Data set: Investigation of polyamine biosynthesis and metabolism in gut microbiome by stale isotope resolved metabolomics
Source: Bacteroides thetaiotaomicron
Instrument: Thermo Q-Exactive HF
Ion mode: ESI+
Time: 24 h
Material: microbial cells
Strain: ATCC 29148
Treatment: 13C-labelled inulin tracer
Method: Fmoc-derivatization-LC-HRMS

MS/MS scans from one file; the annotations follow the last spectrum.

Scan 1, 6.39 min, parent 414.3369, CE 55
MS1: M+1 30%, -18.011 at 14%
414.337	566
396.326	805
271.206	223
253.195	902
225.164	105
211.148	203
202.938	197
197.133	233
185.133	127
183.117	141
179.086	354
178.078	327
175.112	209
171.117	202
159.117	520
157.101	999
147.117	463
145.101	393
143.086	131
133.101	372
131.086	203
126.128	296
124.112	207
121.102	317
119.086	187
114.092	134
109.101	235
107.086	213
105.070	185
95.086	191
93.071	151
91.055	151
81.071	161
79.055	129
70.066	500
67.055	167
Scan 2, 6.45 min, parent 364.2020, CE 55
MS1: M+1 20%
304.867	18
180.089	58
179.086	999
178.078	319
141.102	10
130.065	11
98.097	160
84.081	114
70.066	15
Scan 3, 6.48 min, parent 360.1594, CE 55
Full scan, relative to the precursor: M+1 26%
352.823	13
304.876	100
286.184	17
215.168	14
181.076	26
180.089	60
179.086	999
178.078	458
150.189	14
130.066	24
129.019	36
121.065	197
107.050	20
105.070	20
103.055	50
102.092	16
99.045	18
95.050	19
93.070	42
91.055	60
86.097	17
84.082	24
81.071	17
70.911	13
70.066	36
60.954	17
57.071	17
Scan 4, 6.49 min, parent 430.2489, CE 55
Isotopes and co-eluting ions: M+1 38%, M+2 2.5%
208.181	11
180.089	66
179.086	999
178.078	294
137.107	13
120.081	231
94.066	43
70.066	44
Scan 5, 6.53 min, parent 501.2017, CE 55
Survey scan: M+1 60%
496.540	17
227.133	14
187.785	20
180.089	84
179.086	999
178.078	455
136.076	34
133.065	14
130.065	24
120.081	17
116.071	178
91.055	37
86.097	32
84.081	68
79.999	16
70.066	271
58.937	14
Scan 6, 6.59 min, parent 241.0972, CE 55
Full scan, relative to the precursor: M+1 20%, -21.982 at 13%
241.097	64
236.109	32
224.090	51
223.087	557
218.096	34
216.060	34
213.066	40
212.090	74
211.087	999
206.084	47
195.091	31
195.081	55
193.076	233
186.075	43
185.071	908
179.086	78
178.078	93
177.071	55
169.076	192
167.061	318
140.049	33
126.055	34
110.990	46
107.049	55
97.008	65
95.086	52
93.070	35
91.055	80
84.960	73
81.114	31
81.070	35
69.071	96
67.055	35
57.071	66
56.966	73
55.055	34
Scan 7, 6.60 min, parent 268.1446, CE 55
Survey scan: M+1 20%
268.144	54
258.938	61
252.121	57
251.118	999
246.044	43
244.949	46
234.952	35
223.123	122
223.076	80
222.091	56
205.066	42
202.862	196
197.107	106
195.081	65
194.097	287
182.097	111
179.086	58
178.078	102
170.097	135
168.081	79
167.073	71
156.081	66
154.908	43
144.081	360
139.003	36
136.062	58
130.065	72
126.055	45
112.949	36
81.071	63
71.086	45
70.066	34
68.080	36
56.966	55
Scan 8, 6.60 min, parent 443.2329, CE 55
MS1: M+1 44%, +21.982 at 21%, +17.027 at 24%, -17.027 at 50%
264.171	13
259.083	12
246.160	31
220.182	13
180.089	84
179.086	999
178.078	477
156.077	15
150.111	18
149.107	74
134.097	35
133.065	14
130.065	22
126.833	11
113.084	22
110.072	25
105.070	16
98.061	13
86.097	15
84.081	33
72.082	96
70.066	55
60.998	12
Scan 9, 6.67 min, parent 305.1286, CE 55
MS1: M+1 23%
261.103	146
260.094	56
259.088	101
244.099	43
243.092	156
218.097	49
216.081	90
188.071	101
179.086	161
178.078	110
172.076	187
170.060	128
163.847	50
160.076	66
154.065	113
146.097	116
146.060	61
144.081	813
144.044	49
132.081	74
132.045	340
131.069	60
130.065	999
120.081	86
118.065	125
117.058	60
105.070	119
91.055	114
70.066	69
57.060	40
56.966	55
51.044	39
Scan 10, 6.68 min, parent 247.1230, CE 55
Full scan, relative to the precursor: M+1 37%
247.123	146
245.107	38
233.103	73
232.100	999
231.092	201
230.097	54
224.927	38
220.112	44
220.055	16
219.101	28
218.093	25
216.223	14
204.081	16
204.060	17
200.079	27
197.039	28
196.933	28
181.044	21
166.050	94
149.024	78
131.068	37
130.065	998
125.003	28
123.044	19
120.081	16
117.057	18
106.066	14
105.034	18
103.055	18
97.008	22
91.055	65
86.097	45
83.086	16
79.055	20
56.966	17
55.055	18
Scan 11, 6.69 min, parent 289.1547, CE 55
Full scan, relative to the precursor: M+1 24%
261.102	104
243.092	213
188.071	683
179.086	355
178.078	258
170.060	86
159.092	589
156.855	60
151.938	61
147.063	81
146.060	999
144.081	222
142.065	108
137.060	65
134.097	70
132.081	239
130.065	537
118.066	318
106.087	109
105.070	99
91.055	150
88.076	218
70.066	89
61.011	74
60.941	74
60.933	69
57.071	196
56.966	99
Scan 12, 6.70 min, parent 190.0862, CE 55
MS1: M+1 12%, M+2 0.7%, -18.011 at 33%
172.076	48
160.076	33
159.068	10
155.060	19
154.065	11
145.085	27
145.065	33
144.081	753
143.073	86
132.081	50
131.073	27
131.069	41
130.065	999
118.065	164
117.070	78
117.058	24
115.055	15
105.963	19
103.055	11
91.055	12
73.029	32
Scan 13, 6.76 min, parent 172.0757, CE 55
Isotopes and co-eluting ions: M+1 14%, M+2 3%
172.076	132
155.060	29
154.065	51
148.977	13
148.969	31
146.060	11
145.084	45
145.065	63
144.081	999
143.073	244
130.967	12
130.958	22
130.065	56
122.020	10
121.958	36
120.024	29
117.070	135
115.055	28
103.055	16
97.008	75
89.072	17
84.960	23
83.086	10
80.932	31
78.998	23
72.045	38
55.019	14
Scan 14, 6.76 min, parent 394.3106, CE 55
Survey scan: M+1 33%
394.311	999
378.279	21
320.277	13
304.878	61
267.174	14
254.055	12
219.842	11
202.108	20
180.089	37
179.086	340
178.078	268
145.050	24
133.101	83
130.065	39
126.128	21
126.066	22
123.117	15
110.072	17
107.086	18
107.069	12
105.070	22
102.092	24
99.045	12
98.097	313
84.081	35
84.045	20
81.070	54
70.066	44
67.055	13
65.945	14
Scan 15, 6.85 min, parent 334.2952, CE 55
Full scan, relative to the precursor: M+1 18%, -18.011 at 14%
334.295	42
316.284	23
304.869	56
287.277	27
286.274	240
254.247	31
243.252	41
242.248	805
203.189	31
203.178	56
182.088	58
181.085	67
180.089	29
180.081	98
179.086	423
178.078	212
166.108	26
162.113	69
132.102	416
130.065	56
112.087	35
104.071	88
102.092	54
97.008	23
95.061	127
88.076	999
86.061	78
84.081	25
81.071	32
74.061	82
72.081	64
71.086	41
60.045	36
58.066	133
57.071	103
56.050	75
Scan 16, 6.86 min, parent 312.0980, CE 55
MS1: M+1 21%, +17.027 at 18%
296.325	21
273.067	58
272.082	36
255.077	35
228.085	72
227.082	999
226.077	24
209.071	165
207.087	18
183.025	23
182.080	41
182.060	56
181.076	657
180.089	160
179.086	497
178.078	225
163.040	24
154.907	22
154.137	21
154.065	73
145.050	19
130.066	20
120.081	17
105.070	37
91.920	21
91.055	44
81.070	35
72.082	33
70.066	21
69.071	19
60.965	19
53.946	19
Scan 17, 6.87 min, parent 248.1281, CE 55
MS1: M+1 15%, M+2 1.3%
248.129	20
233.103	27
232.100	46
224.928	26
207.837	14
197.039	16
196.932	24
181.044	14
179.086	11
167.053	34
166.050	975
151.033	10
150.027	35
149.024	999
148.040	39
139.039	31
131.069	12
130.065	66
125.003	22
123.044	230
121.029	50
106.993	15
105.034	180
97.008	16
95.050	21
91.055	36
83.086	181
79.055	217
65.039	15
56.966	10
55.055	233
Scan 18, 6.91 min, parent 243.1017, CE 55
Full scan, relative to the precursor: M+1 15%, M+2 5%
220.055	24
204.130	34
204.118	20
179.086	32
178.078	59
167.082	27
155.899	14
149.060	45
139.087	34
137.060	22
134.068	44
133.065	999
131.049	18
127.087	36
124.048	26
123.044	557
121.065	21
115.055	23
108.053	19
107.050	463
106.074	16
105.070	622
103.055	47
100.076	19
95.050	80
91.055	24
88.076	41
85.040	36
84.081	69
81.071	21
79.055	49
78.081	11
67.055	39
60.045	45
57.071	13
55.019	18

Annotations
1 (414.3369): C27H43NO2, seen as [M+H]+. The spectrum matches Solasodine, CC1CCC2(NC1)OC1CC3C4CC=C5CC(O)CCC5(C)C4CCC3(C)C1C2C (MSI level 2). Compound class: Lipids and lipid-like molecules / Steroids and steroid derivatives.
Assigned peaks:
  414.337 C27H44NO2+ (precursor)
  271.206 C19H27O+ (C8H17NO lost)
  253.195 C19H25+ (C8H19NO2 lost)
  225.164 C17H21+ (C10H23NO2 lost)
  211.148 C16H19+
  197.133 C15H17+
  185.133 C14H17+
  183.117 C14H15+
  175.112 C12H15O+
  171.117 C13H15+
  159.117 C12H15+
  157.101 C12H13+
  147.117 C11H15+
  145.101 C11H13+
  143.086 C11H11+
  133.101 C10H13+
  131.086 C10H11+
  126.128 C8H16N+
  124.112 C8H14N+
  121.102 C9H13+
  119.086 C9H11+
  114.092 C6H12NO+
  109.101 C8H13+
  107.086 C8H11+
  105.070 C8H9+
  95.086 C7H11+
  93.071 C7H9+
  91.055 C7H7+
  81.071 C6H9+
  79.055 C6H7+
  70.066 C4H8N+
  67.055 C5H7+
2 (364.2020): Ion formula probably C22H26N3O2+. (p = 0.57).
Assigned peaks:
  179.086 C14H11+ (C8H15N3O2 lost)
  178.078 C14H10+•
  98.097 C6H12N+
  84.081 C5H10N+
3 (360.1594): Ion formula C23H22NO3+; adduct and structure open.
Assigned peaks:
  179.086 C14H11+ (C9H11NO3 lost)
  178.078 C14H10+•
  121.065 C8H9O+
  103.055 C8H7+
  93.070 C7H9+
  91.055 C7H7+
4 (430.2489): C27H32N3O2+ fits the precursor and fragments; [M+H]+ of C27H31N3O2. Structure not assigned.
Assigned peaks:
  179.086 C14H11+
  178.078 C14H10+•
  120.081 C8H10N+
  94.066 C6H8N+
  70.066 C4H8N+
5 (501.2017): Ion formula C29H29N2O6+; adduct and structure open. (p = 0.99).
Assigned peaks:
  179.086 C14H11+
  178.078 C14H10+•
  116.071 C5H10NO2+
  84.081 C5H10N+
  70.066 C4H8N+
6 (241.0972): C14H13N2O2+; most likely C14H12N2O2 as [M+H]+. No structure assigned.
Assigned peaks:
  241.097 C14H13N2O2+ (precursor)
  223.087 C14H11N2O+ (H2O lost)
  211.087 C13H11N2O+ (CH2O lost)
  193.076 C13H9N2+ (CH4O2 lost)
  185.071 C11H9N2O+ (C3H4O lost)
  169.076 C11H9N2+ (C3H4O2 lost)
  167.061 C11H7N2+ (C3H6O2 lost)
  107.049 C7H7O+ (C7H6N2O lost)
  91.055 C7H7+ (C7H6N2O2 lost)
Possible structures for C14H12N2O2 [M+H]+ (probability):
  3-hydroxy-1-(9H-pyrido[3,4-b]indol-1-yl)propan-1-one, O=C(CCO)c1nccc2c1[nH]c1ccccc12 (in silico), p=18%
  other, p=82%
7 (268.1446): C16H18N3O+; most likely C16H17N3O as [M+H]+. No structure assigned.
Assigned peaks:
  268.144 C16H18N3O+ (precursor)
  251.118 C16H15N2O+ (NH3 lost)
  223.123 C15H15N2+ (CH3NO lost)
  222.091 C15H12NO+ (CH6N2 lost)
  197.107 C13H13N2+ (C3H5NO lost)
  195.081 C14H11O+ (C2H7N3 lost)
  194.097 C14H12N+ (C2H6N2O lost)
  182.097 C13H12N+ (C3H6N2O lost)
  179.086 C14H11+ (C2H7N3O lost)
  178.078 C14H10+•
  170.097 C12H12N+ (C4H6N2O lost)
  168.081 C12H10N+ (C4H8N2O lost)
  156.081 C11H10N+ (C5H8N2O lost)
  144.081 C10H10N+ (C6H8N2O lost)
  130.065 C9H8N+ (C7H10N2O lost)
  81.071 C6H9+ (C10H9N3O lost)
  71.086 C5H11+ (C11H7N3O lost)
Possible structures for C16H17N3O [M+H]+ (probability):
  NC(=O)C1=CN2CCc3c([nH]c4ccccc34)C2CC1 (in silico), p=5%
  CN1CC(C(N)=O)=CC2c3cccc4[nH]cc(c34)CC21, p=5%
  other, p=90%
8 (443.2329): Ion formula C28H31N2O3+; adduct and structure open. Likely class: Fluorenes. (p = 0.92).
Assigned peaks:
  179.086 C14H11+
  178.078 C14H10+•
  149.107 C9H13N2+
  72.082 C4H10N+
  70.066 C4H8N+
9 (305.1286): C19H17N2O2+; most likely C19H16N2O2 as [M+H]+. No structure assigned. Likely class: Indoles and derivatives.
Assigned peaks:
  261.103 C17H13N2O+ (C2H4O lost)
  259.088 C17H11N2O+ (C2H6O lost)
  243.092 C17H11N2+ (C2H6O2 lost)
  218.097 C16H12N+ (C3H5NO2 lost)
  216.081 C16H10N+ (C3H7NO2 lost)
  188.071 C11H10NO2+ (C8H7N lost)
  179.086 C14H11+ (C5H6N2O2 lost)
  178.078 C14H10+•
  172.076 C11H10NO+ (C8H7NO lost)
  170.060 C11H8NO+ (C8H9NO lost)
  160.076 C10H10NO+ (C9H7NO lost)
  154.065 C11H8N+ (C8H9NO2 lost)
  146.097 C10H12N+ (C9H5NO2 lost)
  146.060 C9H8NO+ (C10H9NO lost)
  144.081 C10H10N+ (C9H7NO2 lost)
  144.044 C9H6NO+ (C10H11NO lost)
  132.081 C9H10N+ (C10H7NO2 lost)
  132.045 C8H6NO+ (C11H11NO lost)
  130.065 C9H8N+ (C10H9NO2 lost)
  120.081 C8H10N+ (C11H7NO2 lost)
  118.065 C8H8N+ (C11H9NO2 lost)
  105.070 C8H9+
  91.055 C7H7+
  70.066 C4H8N+
10 (247.1230): C17H15N2+; most likely C17H14N2 as [M+H]+. No structure assigned. Likely class: Indoles and derivatives.
Assigned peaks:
  247.123 C17H15N2+ (precursor)
  232.100 C16H12N2+•
  231.092 C16H11N2+ (CH4 lost)
  230.097 C17H12N+ (NH3 lost)
  220.112 C16H14N+ (HCN lost)
  130.065 C9H8N+ (C8H7N lost)
  91.055 C7H7+ (C10H8N2 lost)
Possible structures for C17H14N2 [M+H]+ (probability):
  3-(1H-indol-3-yl)-2-methyl-1H-indole, Cc1[nH]c2ccccc2c1-c1c[nH]c2ccccc12, p=13%
  2-(1H-indol-2-yl)-3-methyl-1H-indole, Cc1c(-c2cc3ccccc3[nH]2)[nH]c2ccccc12, p=3%
  3-(1H-indol-3-yl)-7-methyl-1H-indole, Cc1cccc2c(-c3c[nH]c4ccccc34)c[nH]c12, p=3%
  other, p=81%
11 (289.1547): C16H21N2O3+; most likely C16H20N2O3 as [M+H]+. No structure assigned. Likely class: Carboxylic acids and derivatives.
Assigned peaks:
  188.071 C11H10NO2+ (C5H11NO lost)
  179.086 C14H11+ (C2H10N2O3 lost)
  178.078 C14H10+•
  170.060 C11H8NO+ (C5H13NO2 lost)
  159.092 C10H11N2+ (C6H10O3 lost)
  146.060 C9H8NO+ (C7H13NO2 lost)
  144.081 C10H10N+ (C6H11NO3 lost)
  142.065 C10H8N+ (C6H13NO3 lost)
  137.060 C8H9O2+ (C8H12N2O lost)
  134.097 C9H12N+ (C7H9NO3 lost)
  132.081 C9H10N+ (C7H11NO3 lost)
  130.065 C9H8N+ (C7H13NO3 lost)
  118.066 C8H8N+ (C8H13NO3 lost)
  106.087 C4H12NO2+ (C12H9NO lost)
  105.070 C8H9+ (C8H12N2O3 lost)
  91.055 C7H7+ (C9H14N2O3 lost)
  88.076 C4H10NO+
  70.066 C4H8N+
  57.071 C4H9+
Possible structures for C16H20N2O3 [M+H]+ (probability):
  Trp-C5:0, CCCCC(=O)NC(Cc1c[nH]c2ccccc12)C(=O)O, p=27%
  other, p=73%
12 (190.0862): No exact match. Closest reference: 2-hydroxy-3-(1H-indol-3-yl)butanoic acid, CC(c1c[nH]c2ccccc12)C(O)C(=O)O ([M+H]+ 220.0968), shifted by -30.0106 (-CH2O). That gives C11H11NO2 ([M+H]+). Treat the relationship as a lead only.
Assigned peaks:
  172.076 C11H10NO+ (H2O lost)
  160.076 C10H10NO+ (CH2O lost)
  154.065 C11H8N+ (2 H2O lost)
  144.081 C10H10N+ (CH2O2 lost)
  132.081 C9H10N+ (C2H2O2 lost)
  130.065 C9H8N+ (C2H4O2 lost)
  118.065 C8H8N+ (C3H4O2 lost)
  115.055 C9H7+ (C2H5NO2 lost)
  103.055 C8H7+ (C3H5NO2 lost)
  91.055 C7H7+ (C4H5NO2 lost)
13 (172.0757): Ion formula C11H10NO+; adduct and structure open.
Assigned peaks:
  172.076 C11H10NO+ (precursor)
  154.065 C11H8N+ (H2O lost)
  145.065 C10H9O+ (HCN lost)
  144.081 C10H10N+ (CO lost)
  143.073 C10H9N+•
  130.065 C9H8N+ (C2H2O lost)
  117.070 C9H9+ (C2HNO lost)
Possible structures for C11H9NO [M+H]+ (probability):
  2-(1H-indol-3-yl)prop-2-enal, C=C(C=O)c1c[nH]c2ccccc12, p=34%
  other, p=66%
14 (394.3106): C27H40NO+; most likely C27H39NO as [M+H]+. No structure assigned.
Assigned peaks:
  394.311 C27H40NO+ (precursor)
  378.279 C26H36NO+ (CH4 lost)
  179.086 C14H11+
  178.078 C14H10+•
  133.101 C10H13+
  130.065 C9H8N+
  126.128 C8H16N+
  123.117 C9H15+
  107.086 C8H11+
  105.070 C8H9+
  102.092 C5H12NO+
  98.097 C6H12N+
  84.081 C5H10N+
  84.045 C4H6NO+
  81.070 C6H9+
  70.066 C4H8N+
15 (334.2952): Ion formula C18H40NO4+; adduct and structure open.
Assigned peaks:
  334.295 C18H40NO4+ (precursor)
  286.274 C17H36NO2+ (CH4O2 lost)
  242.248 C15H32NO+ (C3H8O3 lost)
  162.113 C7H16NO3+ (C11H24O lost)
  132.102 C6H14NO2+
  104.071 C4H10NO2+
  102.092 C5H12NO+
  88.076 C4H10NO+
  86.061 C4H8NO+
  74.061 C3H8NO+
  72.081 C4H10N+
  71.086 C5H11+
  58.066 C3H8N+
  57.071 C4H9+
  56.050 C3H6N+
16 (312.0980): C16H14N3O4+; most likely C16H13N3O4 as [M+H]+. No structure assigned. (p = 0.96).
Assigned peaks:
  227.082 C13H11N2O2+ (C3H3NO2 lost)
  209.071 C13H9N2O+ (C3H5NO3 lost)
  182.060 C12H8NO+ (C4H6N2O3 lost)
  181.076 C12H9N2+ (C4H5NO4 lost)
  179.086 C14H11+ (C2H3N3O4 lost)
  178.078 C14H10+•
  154.065 C11H8N+ (C5H6N2O4 lost)
  91.055 C7H7+
Possible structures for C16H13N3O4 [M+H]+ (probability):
  CC(=O)c1nc(C(=O)NCC(=O)O)cc2c1[nH]c1ccccc12 (in silico), p=17%
  other, p=83%
17 (248.1281): C14H18NO3+; most likely C14H17NO3 as [M+H]+. No structure assigned. Likely class: Benzene and substituted derivatives.
Assigned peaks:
  248.129 C14H18NO3+ (precursor)
  166.050 C8H8NO3+ (C6H10 lost)
  149.024 C8H5O3+ (C6H13N lost)
  130.065 C9H8N+ (C5H10O3 lost)
  123.044 C7H7O2+ (C7H11NO lost)
  121.029 C7H5O2+ (C7H13NO lost)
  105.034 C7H5O+ (C7H13NO2 lost)
  83.086 C6H11+ (C8H7NO3 lost)
  79.055 C6H7+ (C8H11NO3 lost)
  55.055 C4H7+ (C10H11NO3 lost)
18 (243.1017): C15H15O3+; most likely C15H14O3 as [M+H]+. No structure assigned. Likely class: Isoflavonoids. (p = 0.98).
Assigned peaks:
  149.060 C9H9O2+ (C6H6O lost)
  133.065 C9H9O+ (C6H6O2 lost)
  123.044 C7H7O2+ (C8H8O lost)
  107.050 C7H7O+ (C8H8O2 lost)
  105.070 C8H9+ (C7H6O3 lost)
  103.055 C8H7+ (C7H8O3 lost)
  95.050 C6H7O+ (C9H8O2 lost)
  79.055 C6H7+ (C9H8O3 lost)
Possible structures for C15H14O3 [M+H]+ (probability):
  Equol, Oc1ccc(C2COc3cc(O)ccc3C2)cc1, p=30%
  3-(3-hydroxyphenyl)-3,4-dihydro-2H-1-benzopyran-7-ol, Oc1cccc(C2COc3cc(O)ccc3C2)c1, p=4%
  other, p=66%
